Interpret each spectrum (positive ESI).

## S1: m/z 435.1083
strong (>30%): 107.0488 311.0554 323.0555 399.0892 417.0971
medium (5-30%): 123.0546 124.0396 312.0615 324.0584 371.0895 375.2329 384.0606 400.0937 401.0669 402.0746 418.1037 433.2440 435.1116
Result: C24H19O8+; most likely C24H18O8 as [M+H]+. No structure assigned. Confidence 0.90. RT 245 s.
Peaks:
  m/z 107.0488 C7H7O+
  m/z 311.0554 C17H11O6+
  m/z 323.0555 C18H11O6+
  m/z 371.0895 C23H15O5+ (loss of CH2O2 + H2O)
  m/z 401.0669 C23H13O7+ (loss of CH6O)
  m/z 417.0971 C24H17O7+ (loss of H2O)

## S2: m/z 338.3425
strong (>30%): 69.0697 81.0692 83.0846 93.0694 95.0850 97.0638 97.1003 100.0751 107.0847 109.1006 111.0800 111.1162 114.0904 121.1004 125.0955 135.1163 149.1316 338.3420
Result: Ion formula C22H44NO+; adduct and structure open. Class: Fatty Acyls. Confidence 1.00. RT 548 s.
Peaks:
  m/z 69.0697 C5H9+
  m/z 81.0692 C6H9+
  m/z 83.0846 C6H11+
  m/z 93.0694 C7H9+
  m/z 95.0850 C7H11+
  m/z 97.0638 C6H9O+
  m/z 97.1003 C7H13+
  m/z 100.0751 C5H10NO+
  m/z 107.0847 C8H11+
  m/z 109.1006 C8H13+
  m/z 111.0800 C7H11O+
  m/z 111.1162 C8H15+
  m/z 114.0904 C6H12NO+
  m/z 121.1004 C9H13+
  m/z 125.0955 C8H13O+
  m/z 135.1163 C10H15+
  m/z 149.1316 C11H17+
  m/z 338.3420 C22H44NO+ precursor

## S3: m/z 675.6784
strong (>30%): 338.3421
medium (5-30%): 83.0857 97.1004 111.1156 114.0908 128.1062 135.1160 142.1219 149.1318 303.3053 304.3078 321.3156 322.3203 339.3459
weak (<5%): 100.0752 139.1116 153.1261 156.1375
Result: Ion formula C44H87N2O2+; adduct and structure open. Confidence 0.99. RT 549 s.
Peaks:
  m/z 83.0857 C6H11+
  m/z 97.1004 C7H13+
  m/z 100.0752 C5H10NO+
  m/z 111.1156 C8H15+
  m/z 114.0908 C6H12NO+
  m/z 128.1062 C7H14NO+
  m/z 135.1160 C10H15+
  m/z 139.1116 C9H15O+
  m/z 142.1219 C8H16NO+
  m/z 149.1318 C11H17+
  m/z 153.1261 C10H17O+
  m/z 156.1375 C9H18NO+
  m/z 303.3053 C22H39+
  m/z 321.3156 C22H41O+
  m/z 338.3421 C22H44NO+

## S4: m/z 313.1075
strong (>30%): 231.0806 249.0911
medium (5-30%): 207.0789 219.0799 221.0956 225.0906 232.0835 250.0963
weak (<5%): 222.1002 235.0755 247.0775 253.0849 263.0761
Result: C18H17O5+; most likely C18H16O5 as [M+H]+. No structure assigned. Confidence 0.97. RT 219 s.
Peaks:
  m/z 207.0789 C15H11O+
  m/z 219.0799 C16H11O+ (loss of C2H6O4)
  m/z 221.0956 C16H13O+ (loss of C2H4O4)
  m/z 225.0906 C15H13O2+ (loss of C3H4O3)
  m/z 231.0806 C17H11O+ (loss of CH6O4)
  m/z 235.0755 C16H11O2+ (loss of C2H6O3)
  m/z 249.0911 C17H13O2+ (loss of CH2O2 + H2O)
  m/z 253.0849 C16H13O3+ (loss of C2H4O2)

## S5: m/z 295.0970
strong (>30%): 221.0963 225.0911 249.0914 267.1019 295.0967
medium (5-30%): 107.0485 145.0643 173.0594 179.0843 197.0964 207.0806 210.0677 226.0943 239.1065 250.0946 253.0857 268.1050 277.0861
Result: Ion formula C18H15O4+; adduct and structure open. Confidence 1.00. RT 222 s.
Peaks:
  m/z 107.0485 C7H7O+
  m/z 145.0643 C10H9O+
  m/z 173.0594 C11H9O2+
  m/z 179.0843 C14H11+
  m/z 197.0964 C14H13O+ (loss of C4H2O3)
  m/z 207.0806 C15H11O+ (loss of C3H4O3)
  m/z 221.0963 C16H13O+ (loss of C2H2O3)
  m/z 225.0911 C15H13O2+ (loss of C3H2O2)
  m/z 239.1065 C16H15O2+ (loss of C2O2)
  m/z 249.0914 C17H13O2+ (loss of CH2O2)
  m/z 253.0857 C16H13O3+ (loss of C2H2O)
  m/z 267.1019 C17H15O3+ (loss of CO)
  m/z 277.0861 C18H13O3+ (loss of H2O)
  m/z 295.0967 C18H15O4+ precursor

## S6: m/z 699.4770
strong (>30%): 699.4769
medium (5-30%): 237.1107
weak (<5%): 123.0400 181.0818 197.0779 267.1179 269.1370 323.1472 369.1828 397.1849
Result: No confident match or formula. RT 525 s.

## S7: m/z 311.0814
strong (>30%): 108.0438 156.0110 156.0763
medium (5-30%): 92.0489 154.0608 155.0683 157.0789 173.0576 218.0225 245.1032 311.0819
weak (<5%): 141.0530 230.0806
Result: Ion formula C12H15N4O4S+; adduct and structure open. Class: Benzene and substituted derivatives. Confidence 1.00. RT 235 s.
Peaks:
  m/z 92.0489 C6H6N+
  m/z 108.0438 C6H6NO+
  m/z 154.0608 C6H8N3O2+
  m/z 156.0110 C6H6NO2S+
  m/z 156.0763 C6H10N3O2+
  m/z 218.0225 C6H8N3O4S+ (loss of C6H7N)
  m/z 245.1032 C12H13N4O2+ (loss of H2O2S)
  m/z 311.0819 C12H15N4O4S+ precursor

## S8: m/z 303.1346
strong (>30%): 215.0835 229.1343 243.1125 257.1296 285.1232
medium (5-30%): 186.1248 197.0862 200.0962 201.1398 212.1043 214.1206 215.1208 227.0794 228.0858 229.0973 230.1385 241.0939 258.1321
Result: C16H19N2O4+; most likely C16H18N2O4 as [M+H]+. No structure assigned. Confidence 0.96. RT 237 s.
Peaks:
  m/z 214.1206 C14H16NO+ (loss of C2H3NO3)
  m/z 227.0794 C13H11N2O2+ (loss of C3H8O2)
  m/z 229.0973 C13H13N2O2+ (loss of C3H6O2)
  m/z 229.1343 C14H17N2O+ (loss of C2H2O3)
  m/z 243.1125 C14H15N2O2+ (loss of C2H4O2)
  m/z 257.1296 C15H17N2O2+ (loss of CH2O2)
  m/z 285.1232 C16H17N2O3+ (loss of H2O)
Ranked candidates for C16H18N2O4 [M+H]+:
  C=CC1=C(C)C(=O)NC1=CC1=C(C)C(CCC(=O)O)C(=O)N1 (14%)
  C=CC1=C(C)C(=CC2=C(C)C(CCC(=O)O)C(=O)N2)NC1=O (13%)
  none of these (73%)

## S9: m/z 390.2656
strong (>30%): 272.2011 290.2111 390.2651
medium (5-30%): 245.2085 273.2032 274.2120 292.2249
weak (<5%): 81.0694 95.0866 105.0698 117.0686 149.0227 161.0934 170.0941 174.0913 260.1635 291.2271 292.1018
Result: Ion formula C23H36NO4+; adduct and structure open. Confidence 0.99. RT 271 s.
Peaks:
  m/z 81.0694 C6H9+
  m/z 105.0698 C8H9+
  m/z 117.0686 C9H9+
  m/z 149.0227 C8H5O3+
  m/z 174.0913 C11H12NO+
  m/z 245.2085 C14H29O3+
  m/z 260.1635 C16H22NO2+
  m/z 272.2011 C18H26NO+
  m/z 290.2111 C18H28NO2+
  m/z 292.2249 C18H30NO2+ (loss of C5H6O2)
  m/z 390.2651 C23H36NO4+ precursor

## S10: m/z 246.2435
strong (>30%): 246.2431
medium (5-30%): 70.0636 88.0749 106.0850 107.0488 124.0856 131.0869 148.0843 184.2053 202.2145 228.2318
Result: Ion formula C14H32NO2+; adduct and structure open. Confidence 1.00. RT 276 s.
Peaks:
  m/z 70.0636 C4H8N+
  m/z 88.0749 C4H10NO+
  m/z 106.0850 C4H12NO2+
  m/z 184.2053 C12H26N+ (loss of C2H6O2)
  m/z 202.2145 C12H28NO+ (loss of C2H4O)
  m/z 228.2318 C14H30NO+ (loss of H2O)
  m/z 246.2431 C14H32NO2+ precursor
Ranked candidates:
  2-[decyl(2-hydroxyethyl)amino]ethanol, CCCCCCCCCCN(CCO)CCO as [M+H]+ (45%)
  Myristic acid, CCCCCCCCCCCCCC(=O)O as [M+NH4]+ (7%)
  none of these (48%)

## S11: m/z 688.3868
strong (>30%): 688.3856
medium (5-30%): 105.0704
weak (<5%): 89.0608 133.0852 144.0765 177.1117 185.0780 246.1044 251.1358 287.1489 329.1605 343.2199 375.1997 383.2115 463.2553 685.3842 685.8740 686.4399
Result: No annotation. RT 441 s.

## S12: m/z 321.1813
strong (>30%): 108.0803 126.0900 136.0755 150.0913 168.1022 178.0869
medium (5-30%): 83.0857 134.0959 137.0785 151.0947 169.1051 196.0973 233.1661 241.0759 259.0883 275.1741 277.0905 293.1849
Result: C17H25N2O4+; most likely C17H24N2O4 as [M+H]+. No structure assigned. Confidence 0.89. RT 240 s.
Peaks:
  m/z 83.0857 C6H11+
  m/z 108.0803 C7H10N+
  m/z 126.0900 C7H12NO+
  m/z 134.0959 C9H12N+
  m/z 136.0755 C8H10NO+
  m/z 150.0913 C9H12NO+
  m/z 168.1022 C9H14NO2+
  m/z 178.0869 C10H12NO2+
  m/z 196.0973 C10H14NO3+
  m/z 275.1741 C16H23N2O2+ (loss of CH2O2)
  m/z 293.1849 C16H25N2O3+ (loss of CO)

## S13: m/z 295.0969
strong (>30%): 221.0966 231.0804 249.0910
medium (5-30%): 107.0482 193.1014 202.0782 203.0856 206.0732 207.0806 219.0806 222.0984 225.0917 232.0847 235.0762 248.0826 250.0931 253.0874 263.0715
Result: Ion formula C18H15O4+; adduct and structure open. Confidence 1.00. RT 217 s.
Peaks:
  m/z 107.0482 C7H7O+
  m/z 193.1014 C15H13+
  m/z 203.0856 C16H11+ (loss of C2H4O4)
  m/z 207.0806 C15H11O+ (loss of C3H4O3)
  m/z 219.0806 C16H11O+ (loss of C2H4O3)
  m/z 221.0966 C16H13O+ (loss of C2H2O3)
  m/z 225.0917 C15H13O2+ (loss of C3H2O2)
  m/z 231.0804 C17H11O+ (loss of CH2O2 + H2O)
  m/z 235.0762 C16H11O2+ (loss of C2H4O2)
  m/z 249.0910 C17H13O2+ (loss of CH2O2)

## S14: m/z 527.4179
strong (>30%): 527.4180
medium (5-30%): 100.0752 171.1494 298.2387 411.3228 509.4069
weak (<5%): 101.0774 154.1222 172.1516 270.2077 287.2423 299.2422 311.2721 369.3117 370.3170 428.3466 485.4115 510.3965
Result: C28H55N4O5+; most likely C28H54N4O5 as [M+H]+. No structure assigned. Confidence 0.94. RT 262 s.
Peaks:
  m/z 100.0752 C5H10NO+
  m/z 154.1222 C9H16NO+
  m/z 171.1494 C9H19N2O+
  m/z 287.2423 C14H31N4O2+
  m/z 298.2387 C17H32NO3+
  m/z 428.3466 C23H46N3O4+ (loss of C5H9NO)
  m/z 509.4069 C28H53N4O4+ (loss of H2O)
  m/z 527.4180 C28H55N4O5+ precursor

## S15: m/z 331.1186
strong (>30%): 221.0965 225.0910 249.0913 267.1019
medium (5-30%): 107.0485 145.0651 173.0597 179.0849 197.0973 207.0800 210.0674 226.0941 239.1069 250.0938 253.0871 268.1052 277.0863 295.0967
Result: C18H19O6+; most likely C18H18O6 as [M+H]+. No structure assigned. Confidence 1.00. RT 224 s.
Peaks:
  m/z 107.0485 C7H7O+
  m/z 145.0651 C10H9O+
  m/z 173.0597 C11H9O2+
  m/z 179.0849 C14H11+
  m/z 207.0800 C15H11O+
  m/z 221.0965 C16H13O+
  m/z 225.0910 C15H13O2+
  m/z 239.1069 C16H15O2+ (loss of C2H4O4)
  m/z 249.0913 C17H13O2+ (loss of CH6O4)
  m/z 253.0871 C16H13O3+ (loss of C2H6O3)
  m/z 267.1019 C17H15O3+ (loss of CH2O2 + H2O)
  m/z 277.0863 C18H13O3+ (loss of 3 H2O)
  m/z 295.0967 C18H15O4+ (loss of 2 H2O)

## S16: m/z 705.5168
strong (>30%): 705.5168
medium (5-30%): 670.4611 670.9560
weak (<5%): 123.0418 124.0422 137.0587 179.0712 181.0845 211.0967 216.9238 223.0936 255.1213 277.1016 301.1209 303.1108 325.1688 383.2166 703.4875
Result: No confident match or formula. RT 515 s.

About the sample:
Species: Ceratotherium simum simum
Acquired on: maXis
Preparation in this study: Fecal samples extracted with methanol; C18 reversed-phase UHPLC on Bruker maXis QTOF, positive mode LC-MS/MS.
Material: feces
Extract: methanol
Method: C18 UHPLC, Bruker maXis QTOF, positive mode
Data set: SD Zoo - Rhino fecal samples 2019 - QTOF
